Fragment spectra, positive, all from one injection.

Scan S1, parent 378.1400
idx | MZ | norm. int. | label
1 | 85.0285 | 9.8 | C4H5O2+
2 | 95.0490 | 6.7 | C6H7O+
3 | 123.0444 | 14.3 | C7H7O2+
4 | 140.0467 | 51.6 | C7H8O3+•
5 | 145.0496 | 4.6 | C6H9O4+
6 | 155.0703 | 70.3 | C8H11O3+
7 | 156.0735 | 5.2 | 
8 | 180.0866 | 4.9 | C6H14NO5+
9 | 181.0491 | 10.0 | C9H9O4+
10 | 199.0600 | 100.0 | C9H11O5+
11 | 200.0638 | 12.4 | 
ID: [M+NH4]+ of C15H20O10: Glucosyringic acid, COc1cc(C(=O)O)cc(OC)c1OC1OC(CO)C(O)C(O)C1O, or an isomer much like it. (p = 0.94). Retention time: 1.0 min.
Structure candidates for C15H20O10 [M+NH4]+, most likely first: Glucosyringic acid, COc1cc(C(=O)O)cc(OC)c1OC1OC(CO)C(O)C(O)C1O, p=40% | Benzoic acid + 1O, 2MeO, O-Hex, COc1cc(C(=O)OC2OC(CO)C(O)C(O)C2O)cc(OC)c1O, p=12% | something else, p=48%

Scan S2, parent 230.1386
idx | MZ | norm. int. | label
1 | 61.0401 | 30.9 | 
2 | 86.0965 | 26.4 | 
3 | 95.0490 | 15.3 | C6H7O+
4 | 95.0856 | 13.1 | C7H11+
5 | 97.0648 | 100.0 | C6H9O+
6 | 107.0856 | 28.3 | C8H11+
7 | 111.0804 | 17.5 | C7H11O+
8 | 113.0597 | 28.6 | C6H9O2+
9 | 116.0705 | 28.1 | 
10 | 123.0807 | 13.9 | 
11 | 125.0597 | 18.3 | C7H9O2+
12 | 129.0547 | 13.0 | C6H9O3+
13 | 135.0806 | 11.8 | C9H11O+
14 | 139.0753 | 29.7 | C8H11O2+
15 | 151.0754 | 32.6 | C9H11O2+
16 | 153.0906 | 17.8 | C9H13O2+
17 | 167.0703 | 16.9 | C9H11O3+
18 | 169.0860 | 31.0 | C9H13O3+
ID: The ion is C11H20NO4+. (p = 1.00). Retention time: 1.1 min.

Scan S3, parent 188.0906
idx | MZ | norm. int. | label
1 | 55.9349 | 9.2 | 
2 | 69.0702 | 15.4 | C5H9+
3 | 81.0700 | 21.1 | C6H9+
4 | 95.0854 | 10.6 | C7H11+
5 | 109.0648 | 31.9 | C7H9O+
6 | 111.0805 | 9.3 | C7H11O+
7 | 123.0804 | 17.5 | 
8 | 125.0597 | 13.4 | C7H9O2+
9 | 126.0910 | 12.6 | 
10 | 128.9507 | 8.5 | 
11 | 135.0441 | 11.6 | C8H7O2+
12 | 141.0909 | 14.6 | 
13 | 146.0599 | 27.8 | 
14 | 151.0753 | 9.5 | 
15 | 153.0546 | 24.8 | C8H9O3+
16 | 163.9401 | 12.5 | 
17 | 169.0860 | 9.8 | 
18 | 171.0651 | 100.0 | C8H11O4+
ID: Likely formula C8H10O4 ([M+NH4]+, ion C8H14NO4+). (p = 0.94). Retention time: 1.1 min.

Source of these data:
Sample origin: Homo sapiens
Instrument: Q Exactive
Run details: time: day 4; material: oral cavity swab; method: C18 reverse phase, positive ESI, Q Exactive; extract: ethanol-water (9:1)
Repository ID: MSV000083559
